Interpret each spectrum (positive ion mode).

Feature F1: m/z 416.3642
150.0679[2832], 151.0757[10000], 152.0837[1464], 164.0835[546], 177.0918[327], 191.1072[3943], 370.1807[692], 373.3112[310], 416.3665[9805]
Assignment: Unassigned. Retention time: 762 s.

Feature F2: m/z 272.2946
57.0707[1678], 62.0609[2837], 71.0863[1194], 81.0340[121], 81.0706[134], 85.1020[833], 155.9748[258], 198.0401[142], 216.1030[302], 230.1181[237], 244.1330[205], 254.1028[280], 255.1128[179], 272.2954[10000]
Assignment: C17H38NO+; most likely C17H37NO as [M+H]+. No structure assigned. Retention time: 763 s.
Structure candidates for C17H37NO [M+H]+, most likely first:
  CCCCCCCCCCCCCC(C)NCCO (in silico) (0.12)
  2-pentadecoxyethanamine, CCCCCCCCCCCCCCCOCCN (0.10)
  none of these (0.78)
Peak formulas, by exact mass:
  57.0707 C4H9+
  62.0609 C2H8NO+
  71.0863 C5H11+
  81.0706 C6H9+
  85.1020 C6H13+
  272.2954 C17H38NO+ precursor

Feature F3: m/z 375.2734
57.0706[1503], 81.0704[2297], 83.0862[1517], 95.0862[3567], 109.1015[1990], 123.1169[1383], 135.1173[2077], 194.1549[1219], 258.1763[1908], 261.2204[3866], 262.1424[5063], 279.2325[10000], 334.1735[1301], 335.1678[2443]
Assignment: C20H39O6+; most likely C20H38O6 as [M+H]+. No structure assigned. Retention time: 764 s.
Peak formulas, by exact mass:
  57.0706 C4H9+
  81.0704 C6H9+
  83.0862 C6H11+
  95.0862 C7H11+
  109.1015 C8H13+
  123.1169 C9H15+
  135.1173 C10H15+
  279.2325 C18H31O2+

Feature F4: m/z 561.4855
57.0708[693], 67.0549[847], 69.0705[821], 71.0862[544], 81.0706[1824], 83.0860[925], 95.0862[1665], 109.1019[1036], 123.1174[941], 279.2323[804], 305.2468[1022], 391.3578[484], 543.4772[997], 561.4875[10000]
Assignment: Composition C34H66NaO4+; not identified further. Another ion of the same compound would help confirm this. Retention time: 762 s.
Peak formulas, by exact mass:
  57.0708 C4H9+
  67.0549 C5H7+
  69.0705 C5H9+
  71.0862 C5H11+
  81.0706 C6H9+
  83.0860 C6H11+
  95.0862 C7H11+
  109.1019 C8H13+
  123.1174 C9H15+
  279.2323 C18H31O2+
  305.2468 C18H34NaO2+
  543.4772 C34H64NaO3+
  561.4875 C34H66NaO4+ precursor

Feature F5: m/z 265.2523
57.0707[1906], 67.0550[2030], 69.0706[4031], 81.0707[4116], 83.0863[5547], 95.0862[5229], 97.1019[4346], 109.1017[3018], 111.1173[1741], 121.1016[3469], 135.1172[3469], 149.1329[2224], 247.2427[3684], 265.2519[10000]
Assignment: C18H34O2, seen as [M+H-H2O]+: FA 18:1. Class: fatty acid. Retention time: 760 s.
Peak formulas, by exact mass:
  57.0707 C4H9+
  67.0550 C5H7+
  69.0706 C5H9+
  81.0707 C6H9+
  83.0863 C6H11+
  95.0862 C7H11+
  97.1019 C7H13+
  109.1017 C8H13+
  111.1173 C8H15+
  121.1016 C9H13+
  135.1172 C10H15+
  149.1329 C11H17+
  247.2427 C18H31+
  265.2519 C18H33O+ precursor

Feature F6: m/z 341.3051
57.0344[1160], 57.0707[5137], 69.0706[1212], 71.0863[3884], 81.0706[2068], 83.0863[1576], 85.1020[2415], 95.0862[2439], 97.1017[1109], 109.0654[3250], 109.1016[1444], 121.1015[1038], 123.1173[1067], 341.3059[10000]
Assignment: Composition C21H41O3+; not identified further. Retention time: 760 s.
Peak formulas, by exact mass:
  57.0344 C3H5O+
  57.0707 C4H9+
  69.0706 C5H9+
  71.0863 C5H11+
  81.0706 C6H9+
  83.0863 C6H11+
  85.1020 C6H13+
  95.0862 C7H11+
  97.1017 C7H13+
  109.0654 C7H9O+
  109.1016 C8H13+
  121.1015 C9H13+
  123.1173 C9H15+
  341.3059 C21H41O3+ precursor

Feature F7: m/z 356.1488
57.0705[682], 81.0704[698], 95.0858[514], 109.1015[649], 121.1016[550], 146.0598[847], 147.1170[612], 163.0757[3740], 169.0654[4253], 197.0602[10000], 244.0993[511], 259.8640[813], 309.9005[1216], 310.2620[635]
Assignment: Composition C20H22NO5+; not identified further. Retention time: 764 s.
Peak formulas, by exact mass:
  57.0705 C4H9+
  81.0704 C6H9+
  95.0858 C7H11+
  109.1015 C8H13+
  121.1016 C9H13+
  146.0598 C9H8NO+
  147.1170 C11H15+
  163.0757 C10H11O2+
  169.0654 C12H9O+
  197.0602 C13H9O2+

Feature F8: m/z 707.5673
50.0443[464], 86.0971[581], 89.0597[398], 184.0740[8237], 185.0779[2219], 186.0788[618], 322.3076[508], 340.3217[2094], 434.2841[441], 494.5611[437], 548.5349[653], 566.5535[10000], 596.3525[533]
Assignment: Composition C38H80N2O7P+; not identified further. Retention time: 763 s.
Peak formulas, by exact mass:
  86.0971 C5H12N+
  184.0740 C5H15NO4P+
  340.3217 C21H42NO2+
  566.5535 C36H72NO3+

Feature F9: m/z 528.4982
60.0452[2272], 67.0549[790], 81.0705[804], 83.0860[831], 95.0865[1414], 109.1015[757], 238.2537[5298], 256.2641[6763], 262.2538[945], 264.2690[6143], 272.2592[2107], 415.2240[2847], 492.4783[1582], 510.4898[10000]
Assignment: C32H66NO4+; most likely C32H65NO4 as [M+H]+. No structure assigned. Retention time: 759 s.
Peak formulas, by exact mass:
  60.0452 C2H6NO+
  67.0549 C5H7+
  81.0705 C6H9+
  83.0860 C6H11+
  95.0865 C7H11+
  109.1015 C8H13+
  238.2537 C16H32N+
  256.2641 C16H34NO+
  262.2538 C18H32N+
  264.2690 C18H34N+
  272.2592 C16H34NO2+
  492.4783 C32H62NO2+
  510.4898 C32H64NO3+

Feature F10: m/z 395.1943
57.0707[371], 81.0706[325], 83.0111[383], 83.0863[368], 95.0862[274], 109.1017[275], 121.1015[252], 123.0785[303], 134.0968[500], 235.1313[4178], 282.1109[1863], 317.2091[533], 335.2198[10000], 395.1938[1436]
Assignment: Unknown. Retention time: 761 s.

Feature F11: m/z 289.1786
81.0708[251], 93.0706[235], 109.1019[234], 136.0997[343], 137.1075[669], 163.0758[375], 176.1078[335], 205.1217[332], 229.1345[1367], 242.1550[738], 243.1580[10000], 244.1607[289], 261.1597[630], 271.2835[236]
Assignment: No annotation. Retention time: 758 s.

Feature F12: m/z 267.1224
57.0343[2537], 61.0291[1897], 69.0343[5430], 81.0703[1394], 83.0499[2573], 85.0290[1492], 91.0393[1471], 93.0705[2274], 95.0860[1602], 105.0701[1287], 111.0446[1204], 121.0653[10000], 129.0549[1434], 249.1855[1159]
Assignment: Composition C14H19O5+; not identified further. Retention time: 764 s.
Peak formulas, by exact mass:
  57.0343 C3H5O+
  61.0291 C2H5O2+
  69.0343 C4H5O+
  81.0703 C6H9+
  83.0499 C5H7O+
  85.0290 C4H5O2+
  91.0393 C3H7O3+
  93.0705 C7H9+
  95.0860 C7H11+
  105.0701 C8H9+
  111.0446 C6H7O2+
  121.0653 C8H9O+
  129.0549 C6H9O3+

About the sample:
Source given for the study: cereal vinegar sediment (food)
MS platform: Q Exactive HF-X
Preparation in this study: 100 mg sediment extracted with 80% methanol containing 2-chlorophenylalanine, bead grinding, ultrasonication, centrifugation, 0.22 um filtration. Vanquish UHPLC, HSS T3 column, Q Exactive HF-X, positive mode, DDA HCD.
Extract: 80% methanol
Material: cereal vinegar sediment
Method: positive mode, HSS T3, Q Exactive HF-X
Dataset: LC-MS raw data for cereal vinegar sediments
